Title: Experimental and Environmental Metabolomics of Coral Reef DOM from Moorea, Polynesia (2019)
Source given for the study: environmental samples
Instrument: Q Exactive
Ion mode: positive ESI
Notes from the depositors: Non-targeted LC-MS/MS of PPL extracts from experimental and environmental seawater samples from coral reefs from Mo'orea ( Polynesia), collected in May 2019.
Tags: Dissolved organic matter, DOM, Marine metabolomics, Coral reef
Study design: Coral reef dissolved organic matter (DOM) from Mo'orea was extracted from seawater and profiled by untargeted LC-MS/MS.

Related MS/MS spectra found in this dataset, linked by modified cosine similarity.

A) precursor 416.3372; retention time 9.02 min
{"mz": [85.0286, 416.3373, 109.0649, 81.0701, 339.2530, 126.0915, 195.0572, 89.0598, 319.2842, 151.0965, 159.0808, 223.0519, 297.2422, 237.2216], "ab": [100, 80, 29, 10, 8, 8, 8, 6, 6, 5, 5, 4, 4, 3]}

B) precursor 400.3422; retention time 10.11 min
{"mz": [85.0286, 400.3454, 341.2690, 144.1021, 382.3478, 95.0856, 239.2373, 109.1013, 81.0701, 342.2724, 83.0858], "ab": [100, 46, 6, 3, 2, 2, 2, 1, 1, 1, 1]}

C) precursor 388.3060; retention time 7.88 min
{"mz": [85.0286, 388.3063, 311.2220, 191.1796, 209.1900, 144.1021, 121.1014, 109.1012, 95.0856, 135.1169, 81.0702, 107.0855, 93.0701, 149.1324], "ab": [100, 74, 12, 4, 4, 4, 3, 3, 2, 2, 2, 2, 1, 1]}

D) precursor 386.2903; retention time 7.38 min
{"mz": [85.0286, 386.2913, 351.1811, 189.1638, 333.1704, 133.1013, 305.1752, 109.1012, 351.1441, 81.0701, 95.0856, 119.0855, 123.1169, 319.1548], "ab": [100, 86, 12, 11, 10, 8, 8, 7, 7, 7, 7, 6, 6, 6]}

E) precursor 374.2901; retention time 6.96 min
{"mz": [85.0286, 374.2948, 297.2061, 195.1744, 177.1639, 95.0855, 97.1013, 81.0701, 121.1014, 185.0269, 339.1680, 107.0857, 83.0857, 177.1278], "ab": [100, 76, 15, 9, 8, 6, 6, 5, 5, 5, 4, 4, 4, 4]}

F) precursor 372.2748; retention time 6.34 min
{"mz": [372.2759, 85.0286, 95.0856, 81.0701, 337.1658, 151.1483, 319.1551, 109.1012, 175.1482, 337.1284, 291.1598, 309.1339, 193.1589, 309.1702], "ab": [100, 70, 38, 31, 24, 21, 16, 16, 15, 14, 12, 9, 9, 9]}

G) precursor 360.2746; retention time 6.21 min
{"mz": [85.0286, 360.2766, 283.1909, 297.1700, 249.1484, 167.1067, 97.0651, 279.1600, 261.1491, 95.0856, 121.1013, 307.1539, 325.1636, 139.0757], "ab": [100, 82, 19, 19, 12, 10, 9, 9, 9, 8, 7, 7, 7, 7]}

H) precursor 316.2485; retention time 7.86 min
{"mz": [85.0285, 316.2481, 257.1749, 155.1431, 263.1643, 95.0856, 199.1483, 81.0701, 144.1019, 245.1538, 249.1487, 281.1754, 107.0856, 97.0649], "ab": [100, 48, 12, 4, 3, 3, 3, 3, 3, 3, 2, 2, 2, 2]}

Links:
E to C: +14.0159, +CH2
G to E: +14.0155, +CH2
E to D: +12.0002, +C
H to C: +72.0575, +C4H8O
C to A: +28.0312, +C2H4
F to D: +14.0155, +CH2
H to B: +84.0937, +C6H12

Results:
E: [M+H]+ of CAR 13:0;O, C20H39NO5 (rule-based lipid annotation). The places of the oxygens and of any double bond are not determined.
C: acylcarnitine; CAR 14:0;O; C21H41NO5; [M+H]+.
G: acylcarnitine; CAR 12:0;O; C19H37NO5; [M+H]+.
D: acylcarnitine; CAR 14:1;O; C21H39NO5; [M+H]+.
H: Fragments are those of a acylcarnitine. Mass fits CAR 10:0, C17H33NO4, as [M+H]+. The spectrum gives chain length, not branching or attachment site.
A: [M+H]+ of CAR 16:0;O, C23H45NO5 (rule-based lipid annotation).
F: [M+H]+ of CAR 13:1;O, C20H37NO5 (rule-based lipid annotation).
B: Ion formula C23H46NO4+; adduct and structure open. Class: Fatty Acyls.
